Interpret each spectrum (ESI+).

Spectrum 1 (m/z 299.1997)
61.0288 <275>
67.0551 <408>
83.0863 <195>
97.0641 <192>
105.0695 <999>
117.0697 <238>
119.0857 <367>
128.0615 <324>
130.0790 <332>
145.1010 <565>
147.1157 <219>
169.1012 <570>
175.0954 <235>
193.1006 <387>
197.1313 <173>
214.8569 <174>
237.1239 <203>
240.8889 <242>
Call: The ion is C20H27O2+. tR 410 s.
Peaks: 169.1012 C13H13+; 145.1010 C11H13+; 128.0615 C10H8+•; 119.0857 C9H11+; 117.0697 C9H9+; 105.0695 C8H9+; 97.0641 C6H9O+; 83.0863 C6H11+; 67.0551 C5H7+; 61.0288 C2H5O2+

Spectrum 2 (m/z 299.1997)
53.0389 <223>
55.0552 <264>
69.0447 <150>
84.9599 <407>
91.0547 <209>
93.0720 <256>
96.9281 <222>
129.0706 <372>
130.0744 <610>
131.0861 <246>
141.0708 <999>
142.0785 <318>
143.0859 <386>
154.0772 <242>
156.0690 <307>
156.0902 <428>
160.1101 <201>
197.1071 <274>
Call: The ion is C20H27O2+. tR 410 s.
Peaks: 154.0772 C12H10+•; 143.0859 C11H11+; 142.0785 C11H10+•; 141.0708 C11H9+; 131.0861 C10H11+; 129.0706 C10H9+; 91.0547 C7H7+; 55.0552 C4H7+; 53.0389 C4H5+

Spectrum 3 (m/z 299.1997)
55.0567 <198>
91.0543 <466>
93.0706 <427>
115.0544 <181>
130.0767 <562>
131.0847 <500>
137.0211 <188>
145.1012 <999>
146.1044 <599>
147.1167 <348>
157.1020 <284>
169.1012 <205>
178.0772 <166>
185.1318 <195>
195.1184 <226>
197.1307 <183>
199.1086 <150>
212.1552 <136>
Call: The ion is C20H27O2+. tR 412 s.
Peaks: 185.1318 C14H17+; 169.1012 C13H13+; 157.1020 C12H13+; 147.1167 C11H15+; 145.1012 C11H13+; 131.0847 C10H11+; 115.0544 C9H7+; 93.0706 C7H9+; 91.0543 C7H7+

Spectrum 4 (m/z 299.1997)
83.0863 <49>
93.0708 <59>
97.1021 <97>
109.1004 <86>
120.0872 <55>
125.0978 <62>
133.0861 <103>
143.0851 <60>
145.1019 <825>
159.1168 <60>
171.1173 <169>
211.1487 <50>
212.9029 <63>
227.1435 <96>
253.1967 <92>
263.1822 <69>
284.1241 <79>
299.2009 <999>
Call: The ion is C20H27O2+. tR 413 s.
Peaks: 299.2009 C20H27O2+ (precursor); 227.1435 C16H19O+ (loss of C4H8O); 211.1487 C16H19+ (loss of C4H8O2); 171.1173 C13H15+; 159.1168 C12H15+; 145.1019 C11H13+; 143.0851 C11H11+; 109.1004 C8H13+; 97.1021 C7H13+; 93.0708 C7H9+; 83.0863 C6H11+

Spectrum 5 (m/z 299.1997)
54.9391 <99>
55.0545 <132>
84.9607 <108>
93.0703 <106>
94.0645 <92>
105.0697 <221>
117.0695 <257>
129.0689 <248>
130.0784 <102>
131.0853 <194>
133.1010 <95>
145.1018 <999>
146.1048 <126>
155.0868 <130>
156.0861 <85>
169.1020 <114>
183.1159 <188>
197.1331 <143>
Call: The ion is C20H27O2+. tR 413 s.
Peaks: 197.1331 C15H17+; 169.1020 C13H13+; 145.1018 C11H13+; 133.1010 C10H13+; 131.0853 C10H11+; 130.0784 C10H10+•; 117.0695 C9H9+; 105.0697 C8H9+; 93.0703 C7H9+; 55.0545 C4H7+

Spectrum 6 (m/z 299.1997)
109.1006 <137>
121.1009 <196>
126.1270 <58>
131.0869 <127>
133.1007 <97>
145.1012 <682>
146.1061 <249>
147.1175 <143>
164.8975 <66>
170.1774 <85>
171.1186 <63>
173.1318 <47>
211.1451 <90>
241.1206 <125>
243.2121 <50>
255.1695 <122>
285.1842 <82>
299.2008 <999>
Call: The ion is C20H27O2+. tR 418 s.
Peaks: 299.2008 C20H27O2+ (precursor); 285.1842 C19H25O2+ (loss of CH2); 243.2121 C18H27+ (loss of C2O2); 173.1318 C13H17+; 147.1175 C11H15+; 145.1012 C11H13+; 133.1007 C10H13+; 121.1009 C9H13+; 109.1006 C8H13+

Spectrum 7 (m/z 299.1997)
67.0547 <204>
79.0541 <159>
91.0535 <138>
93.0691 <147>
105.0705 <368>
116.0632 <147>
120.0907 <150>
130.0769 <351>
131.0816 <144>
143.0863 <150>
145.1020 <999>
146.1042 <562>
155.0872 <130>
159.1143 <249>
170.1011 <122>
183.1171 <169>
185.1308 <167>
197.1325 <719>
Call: The ion is C20H27O2+. tR 418 s.
Peaks: 197.1325 C15H17+; 183.1171 C14H15+; 145.1020 C11H13+; 143.0863 C11H11+; 130.0769 C10H10+•; 105.0705 C8H9+; 93.0691 C7H9+; 91.0535 C7H7+; 79.0541 C6H7+; 67.0547 C5H7+

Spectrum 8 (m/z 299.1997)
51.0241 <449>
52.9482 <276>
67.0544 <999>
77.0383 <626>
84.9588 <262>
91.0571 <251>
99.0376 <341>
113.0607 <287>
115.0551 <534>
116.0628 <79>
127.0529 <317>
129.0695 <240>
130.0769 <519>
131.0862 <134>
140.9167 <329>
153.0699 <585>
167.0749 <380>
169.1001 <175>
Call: The ion is C20H27O2+. tR 423 s.
Candidates for C20H26O2 [M+H]+, with the chance of each: 0.11 Norethynodrel, C#CC1(O)CCC2C3CCC4=C(CCC(=O)C4)C3CCC21C; 0.89 something else
Peaks: 153.0699 C12H9+; 131.0862 C10H11+; 130.0769 C10H10+•; 129.0695 C10H9+; 115.0551 C9H7+; 113.0607 C6H9O2+; 77.0383 C6H5+; 67.0544 C5H7+

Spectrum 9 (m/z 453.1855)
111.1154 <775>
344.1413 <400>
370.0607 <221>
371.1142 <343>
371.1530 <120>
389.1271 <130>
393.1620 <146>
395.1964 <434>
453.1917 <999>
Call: Unknown. tR 423 s.

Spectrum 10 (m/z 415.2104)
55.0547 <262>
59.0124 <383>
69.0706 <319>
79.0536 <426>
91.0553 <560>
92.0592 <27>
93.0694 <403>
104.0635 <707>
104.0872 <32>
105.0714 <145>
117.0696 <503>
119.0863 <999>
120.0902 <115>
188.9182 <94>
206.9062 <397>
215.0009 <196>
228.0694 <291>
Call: The ion is C24H31O6+. tR 425 s.
Peaks: 119.0863 C9H11+; 117.0696 C9H9+; 93.0694 C7H9+; 91.0553 C7H7+; 79.0536 C6H7+; 69.0706 C5H9+; 59.0124 C2H3O2+; 55.0547 C4H7+

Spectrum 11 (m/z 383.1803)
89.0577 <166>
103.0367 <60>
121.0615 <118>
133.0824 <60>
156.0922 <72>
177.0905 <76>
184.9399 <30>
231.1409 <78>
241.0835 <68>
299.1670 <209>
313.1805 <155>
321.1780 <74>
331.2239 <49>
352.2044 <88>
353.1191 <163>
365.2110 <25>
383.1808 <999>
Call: No annotation. tR 430 s.

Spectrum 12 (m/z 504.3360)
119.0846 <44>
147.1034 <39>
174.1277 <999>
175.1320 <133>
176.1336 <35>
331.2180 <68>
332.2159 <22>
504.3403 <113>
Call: No confident match or formula. tR 431 s.

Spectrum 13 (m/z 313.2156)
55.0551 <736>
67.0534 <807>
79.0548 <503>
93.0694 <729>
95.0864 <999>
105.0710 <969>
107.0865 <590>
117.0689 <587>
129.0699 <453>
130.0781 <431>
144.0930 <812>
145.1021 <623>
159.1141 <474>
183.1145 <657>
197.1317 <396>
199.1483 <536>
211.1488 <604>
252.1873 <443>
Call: The ion is C21H29O2+. tR 435 s.
Peaks: 252.1873 C19H24+•; 211.1488 C16H19+; 199.1483 C15H19+; 145.1021 C11H13+; 144.0930 C11H12+•; 130.0781 C10H10+•; 129.0699 C10H9+; 107.0865 C8H11+; 105.0710 C8H9+; 95.0864 C7H11+; 93.0694 C7H9+; 79.0548 C6H7+; 67.0534 C5H7+; 55.0551 C4H7+

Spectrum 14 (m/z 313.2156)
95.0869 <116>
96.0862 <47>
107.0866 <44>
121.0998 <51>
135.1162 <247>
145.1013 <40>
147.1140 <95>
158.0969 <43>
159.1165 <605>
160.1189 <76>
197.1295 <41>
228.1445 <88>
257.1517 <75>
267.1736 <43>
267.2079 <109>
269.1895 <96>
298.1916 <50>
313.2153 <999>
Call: The ion is C21H29O2+. tR 437 s.
Peaks: 313.2153 C21H29O2+ (precursor); 269.1895 C19H25O+ (loss of C2H4O); 267.1736 C19H23O+ (loss of C2H6O); 159.1165 C12H15+; 145.1013 C11H13+; 135.1162 C10H15+; 107.0866 C8H11+

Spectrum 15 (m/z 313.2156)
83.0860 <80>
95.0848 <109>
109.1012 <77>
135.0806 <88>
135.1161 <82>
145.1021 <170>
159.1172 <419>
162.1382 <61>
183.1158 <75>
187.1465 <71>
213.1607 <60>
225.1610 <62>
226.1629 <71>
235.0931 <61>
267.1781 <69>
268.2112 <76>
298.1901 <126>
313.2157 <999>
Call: The ion is C21H29O2+. tR 438 s.
Peaks: 313.2157 C21H29O2+ (precursor); 159.1172 C12H15+; 145.1021 C11H13+; 135.1161 C10H15+; 135.0806 C9H11O+; 109.1012 C8H13+; 95.0848 C7H11+; 83.0860 C6H11+

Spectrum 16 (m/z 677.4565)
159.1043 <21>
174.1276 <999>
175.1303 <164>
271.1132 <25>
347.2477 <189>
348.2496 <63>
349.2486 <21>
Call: No annotation. tR 441 s.

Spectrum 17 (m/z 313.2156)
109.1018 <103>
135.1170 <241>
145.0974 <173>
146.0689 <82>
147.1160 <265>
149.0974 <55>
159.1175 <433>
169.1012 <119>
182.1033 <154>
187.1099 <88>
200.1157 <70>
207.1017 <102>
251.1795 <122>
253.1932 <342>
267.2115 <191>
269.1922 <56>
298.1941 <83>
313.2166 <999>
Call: The ion is C21H29O2+. tR 442 s.
Peaks: 313.2166 C21H29O2+ (precursor); 298.1941 C20H26O2+•; 267.2115 C20H27+ (loss of CH2O2); 251.1795 C19H23+ (loss of C2H6O2); 169.1012 C13H13+; 159.1175 C12H15+; 147.1160 C11H15+; 135.1170 C10H15+; 109.1018 C8H13+

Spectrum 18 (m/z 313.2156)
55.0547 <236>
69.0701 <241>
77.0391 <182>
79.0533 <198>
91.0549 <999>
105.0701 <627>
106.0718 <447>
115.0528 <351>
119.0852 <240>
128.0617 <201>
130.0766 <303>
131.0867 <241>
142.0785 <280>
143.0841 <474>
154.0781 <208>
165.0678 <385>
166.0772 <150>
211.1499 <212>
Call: The ion is C21H29O2+. tR 442 s.
Peaks: 166.0772 C13H10+•; 154.0781 C12H10+•; 142.0785 C11H10+•; 128.0617 C10H8+•; 119.0852 C9H11+; 105.0701 C8H9+; 91.0549 C7H7+; 77.0391 C6H5+; 69.0701 C5H9+; 55.0547 C4H7+

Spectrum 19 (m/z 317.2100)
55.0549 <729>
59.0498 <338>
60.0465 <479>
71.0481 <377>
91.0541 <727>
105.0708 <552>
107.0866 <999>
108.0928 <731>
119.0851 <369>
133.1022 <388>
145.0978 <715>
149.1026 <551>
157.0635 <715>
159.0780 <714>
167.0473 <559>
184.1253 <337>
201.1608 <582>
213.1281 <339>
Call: The ion is C20H29O3+. tR 442 s.
Peaks: 213.1281 C15H17O+; 184.1253 C14H16+•; 133.1022 C10H13+; 119.0851 C9H11+; 107.0866 C8H11+; 105.0708 C8H9+; 91.0541 C7H7+; 59.0498 C3H7O+; 55.0549 C4H7+

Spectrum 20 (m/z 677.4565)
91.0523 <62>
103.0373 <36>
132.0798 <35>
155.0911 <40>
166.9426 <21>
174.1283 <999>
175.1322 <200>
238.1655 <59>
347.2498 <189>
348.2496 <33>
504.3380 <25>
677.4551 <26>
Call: Not annotated. tR 445 s.

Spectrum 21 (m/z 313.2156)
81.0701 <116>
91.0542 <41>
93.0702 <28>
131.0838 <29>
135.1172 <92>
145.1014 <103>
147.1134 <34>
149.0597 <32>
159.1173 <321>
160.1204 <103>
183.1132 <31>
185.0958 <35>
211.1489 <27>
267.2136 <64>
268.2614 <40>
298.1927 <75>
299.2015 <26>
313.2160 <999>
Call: The ion is C21H29O2+. tR 447 s.
Candidates for C21H28O2 [M+H]+, with the chance of each: 0.10 CC(C=CC1=C(C)CCCC1(C)C)=CC=C1COC(=O)C=C1C; 0.03 C=C(C)C1CCC(C)C=C1C=CC(C)=CC=CC(C)=CC(=O)O; 0.87 something else
Peaks: 313.2160 C21H29O2+ (precursor); 299.2015 C20H27O2+ (loss of CH2); 298.1927 C20H26O2+•; 211.1489 C16H19+; 185.0958 C13H13O+; 159.1173 C12H15+; 149.0597 C9H9O2+; 145.1014 C11H13+; 135.1172 C10H15+; 93.0702 C7H9+; 91.0542 C7H7+; 81.0701 C6H9+

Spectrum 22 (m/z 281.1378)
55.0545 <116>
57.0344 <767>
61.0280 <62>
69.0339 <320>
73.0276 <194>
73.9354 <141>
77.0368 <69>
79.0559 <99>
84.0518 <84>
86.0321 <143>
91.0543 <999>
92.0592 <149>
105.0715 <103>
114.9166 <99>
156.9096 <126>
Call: The ion is C15H21O5+. tR 460 s.
Candidates for C15H20O5 [M+H]+, with the chance of each: 0.17 CC1(C)OC2COC(OCc3ccccc3)C(O)C2O1; 0.09 CC1(C)OC2C(CO)OC(OCc3ccccc3)C2O1; 0.06 CC1(C)OC2OC(CO)C(OCc3ccccc3)C2O1; 0.68 something else
Peaks: 91.0543 C7H7+; 73.0276 C3H5O2+; 69.0339 C4H5O+; 61.0280 C2H5O2+; 57.0344 C3H5O+; 55.0545 C4H7+

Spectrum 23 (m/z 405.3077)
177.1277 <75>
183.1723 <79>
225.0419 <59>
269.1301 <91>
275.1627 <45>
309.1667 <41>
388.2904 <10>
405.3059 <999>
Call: Unknown. tR 464 s.

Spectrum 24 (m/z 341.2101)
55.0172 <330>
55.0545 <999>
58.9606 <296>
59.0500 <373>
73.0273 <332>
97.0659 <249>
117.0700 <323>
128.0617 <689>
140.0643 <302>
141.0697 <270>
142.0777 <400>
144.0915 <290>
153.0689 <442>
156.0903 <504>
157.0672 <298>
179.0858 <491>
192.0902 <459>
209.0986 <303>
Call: The ion is C22H29O3+. tR 470 s.
Peaks: 179.0858 C14H11+; 142.0777 C11H10+•; 141.0697 C11H9+; 128.0617 C10H8+•; 117.0700 C9H9+; 97.0659 C6H9O+; 59.0500 C3H7O+; 55.0545 C4H7+; 55.0172 C3H3O+

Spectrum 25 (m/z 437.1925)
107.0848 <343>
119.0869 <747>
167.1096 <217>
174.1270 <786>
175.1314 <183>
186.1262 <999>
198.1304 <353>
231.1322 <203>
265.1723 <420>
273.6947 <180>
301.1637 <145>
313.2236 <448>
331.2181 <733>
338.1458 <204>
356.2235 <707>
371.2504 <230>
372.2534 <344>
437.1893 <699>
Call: No confident match or formula. tR 473 s.

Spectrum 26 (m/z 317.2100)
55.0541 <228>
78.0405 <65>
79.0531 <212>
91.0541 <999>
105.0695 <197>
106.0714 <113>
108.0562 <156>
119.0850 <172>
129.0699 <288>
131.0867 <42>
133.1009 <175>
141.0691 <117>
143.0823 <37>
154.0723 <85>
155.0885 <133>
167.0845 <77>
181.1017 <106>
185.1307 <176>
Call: The ion is C20H29O3+. tR 474 s.
Candidates, with the chance of each: 0.11 Prostaglandin H2, CCCCCC(O)C=CC1C2CC(OO2)C1CC=CCCCC(=O)O as [M+H-2H2O]+; 0.03 15-deoxy-PGJ2, CCCCCC=CC=C1C(=O)C=CC1CC=CCCCC(=O)O as [M+H]+; 0.03 PGD2 (LMFA03010004), CCCCCC(O)C=CC1C(=O)CC(O)C1CC=CCCCC(=O)O as [M+H-2H2O]+; 0.83 something else
Peaks: 133.1009 C10H13+; 131.0867 C10H11+; 129.0699 C10H9+; 119.0850 C9H11+; 108.0562 C7H8O+•; 105.0695 C8H9+; 91.0541 C7H7+; 55.0541 C4H7+

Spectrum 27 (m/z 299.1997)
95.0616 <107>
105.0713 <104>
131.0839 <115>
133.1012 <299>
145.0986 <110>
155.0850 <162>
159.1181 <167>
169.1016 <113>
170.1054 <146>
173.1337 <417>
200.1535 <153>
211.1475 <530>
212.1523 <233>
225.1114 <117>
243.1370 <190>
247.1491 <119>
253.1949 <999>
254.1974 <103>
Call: The ion is C20H27O2+. tR 475 s.
Candidates, with the chance of each: 0.30 CC(C)c1ccc2c(c1)C(O)CC1C(C)(C(=O)O)CCCC21C as [M+H-H2O]+; 0.05 CC(C)c1ccc2c(c1)CC1OC(=O)C3(C)CCCC2(C)C13 as [M+H]+; 0.03 CC(C)c1ccc2c(c1)CCC1C(C)(C(=O)O)CCC(O)C21C as [M+H-H2O]+; 0.62 something else
Peaks: 253.1949 C19H25+ (loss of CH2O2); 247.1491 C19H19+ (loss of CH8O2); 211.1475 C16H19+ (loss of C4H8O2); 173.1337 C13H17+; 169.1016 C13H13+; 155.0850 C12H11+; 133.1012 C10H13+

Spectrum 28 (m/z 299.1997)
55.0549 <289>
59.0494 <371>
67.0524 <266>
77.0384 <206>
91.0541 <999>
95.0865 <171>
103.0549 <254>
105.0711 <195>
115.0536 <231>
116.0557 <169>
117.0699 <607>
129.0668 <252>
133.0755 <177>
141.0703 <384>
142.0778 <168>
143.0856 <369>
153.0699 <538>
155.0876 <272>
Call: The ion is C20H27O2+. tR 475 s.
Peaks: 153.0699 C12H9+; 143.0856 C11H11+; 142.0778 C11H10+•; 141.0703 C11H9+; 117.0699 C9H9+; 115.0536 C9H7+; 103.0549 C8H7+; 95.0865 C7H11+; 91.0541 C7H7+; 77.0384 C6H5+; 59.0494 C3H7O+; 55.0549 C4H7+

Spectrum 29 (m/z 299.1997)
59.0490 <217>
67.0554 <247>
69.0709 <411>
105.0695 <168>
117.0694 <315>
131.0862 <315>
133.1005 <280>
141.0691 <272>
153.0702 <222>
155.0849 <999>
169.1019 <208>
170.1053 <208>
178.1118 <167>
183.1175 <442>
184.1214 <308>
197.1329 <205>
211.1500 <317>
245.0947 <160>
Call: The ion is C20H27O2+. tR 476 s.
Candidates, with the chance of each: 0.13 CC(C)c1ccc2c(c1)C(O)CC1C(C)(C(=O)O)CCCC21C as [M+H-H2O]+; 0.03 C=C(C)c1ccc2c(c1)CCC1C(C)(C(=O)O)CCCC21C as [M+H]+; 0.84 something else
Peaks: 197.1329 C15H17+; 183.1175 C14H15+; 169.1019 C13H13+; 155.0849 C12H11+; 153.0702 C12H9+; 141.0691 C11H9+; 133.1005 C10H13+; 131.0862 C10H11+; 117.0694 C9H9+; 105.0695 C8H9+; 69.0709 C5H9+; 59.0490 C3H7O+

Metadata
Organism: Tolypocladium inflatum
Instrument: 6545 Q-TOF LC/MS
Preparation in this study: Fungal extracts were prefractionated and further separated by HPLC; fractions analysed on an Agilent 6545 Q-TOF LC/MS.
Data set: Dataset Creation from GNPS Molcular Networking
